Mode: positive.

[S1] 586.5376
S (> 40 %): 551.5009 [C35H67O4+ loss of H2O + NH3] | M (10–40 %): 313.2733 [C19H37O3+] 586.5359 [C35H72NO5+ (precursor)] | W (≤ 10 %): 285.2415 341.3046
-> Lipid: DG 16:0_16:0 (C35H68O5, [M+NH4]+). Branching and the place of the chain on the backbone are not determined. It comes off at 479 s.

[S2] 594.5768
S (> 40 %): 236.2369 [C16H30N+] 576.5695 [C38H74NO2+ loss of H2O] | M (10–40 %): 264.2678 [C18H34N+] 369.3511 594.5795 [C38H76NO3+ (precursor)] | W (≤ 10 %): 224.2365 252.2673 254.2470 [C16H32NO+] 282.2800 558.5609 [C38H72NO+ loss of 2 H2O]
-> C38H76NO3+ fits the precursor and fragments; [M+H]+ of C38H75NO3. Structure not assigned. It comes off at 483 s.

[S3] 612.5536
S (> 40 %): 577.5184 [C37H69O4+ loss of H2O + NH3] | M (10–40 %): 313.2732 [C19H37O3+] 339.2890 [C21H39O3+] 612.5543 [C37H74NO5+ (precursor)] | W (≤ 10 %): 576.5706 595.5278
-> Lipid: DG 16:0_18:1 (C37H70O5, [M+NH4]+). It comes off at 484 s.

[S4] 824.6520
S (> 40 %): 824.6522 [C48H91NO7P+ (precursor)] | M (10–40 %): 184.0732 [C5H15NO4P+] 787.6682 819.6891 | W (≤ 10 %): 760.6176 [C43H87NO7P+ loss of C5H4] 761.5881 [C46H82O6P+ loss of C2H9NO] 769.6576 776.5864 813.6843 819.6068
-> [M+H]+ of PC O-40:4, C48H90NO7P (rule-based lipid annotation). Only the total of carbons and double bonds is known. It comes off at 481 s.

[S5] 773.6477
S (> 40 %): 184.0731 [C5H15NO4P+] 773.6448 [C44H90N2O6P+ (precursor)] | M (10–40 %): 536.6113 [C37H78N+] 601.5156 | W (≤ 10 %): 185.0765 337.2754 339.2903 391.2863 619.5251 636.5541
-> Fragments are those of a sphingomyelin. Mass fits SM 39:1;O2, C44H89N2O6P, as [M+H]+. Sum composition; the individual chains are not resolved. It comes off at 475 s.

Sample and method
Organism or sample type: Homo sapiens
Study design: Human plasma lipidomics after dietary interventions: a saturated versus monounsaturated fat diet for 4 weeks, or overfeeding for 2 weeks. Runs are mostly individual plasma samples plus reference pooled samples.
Material: plasma
Title: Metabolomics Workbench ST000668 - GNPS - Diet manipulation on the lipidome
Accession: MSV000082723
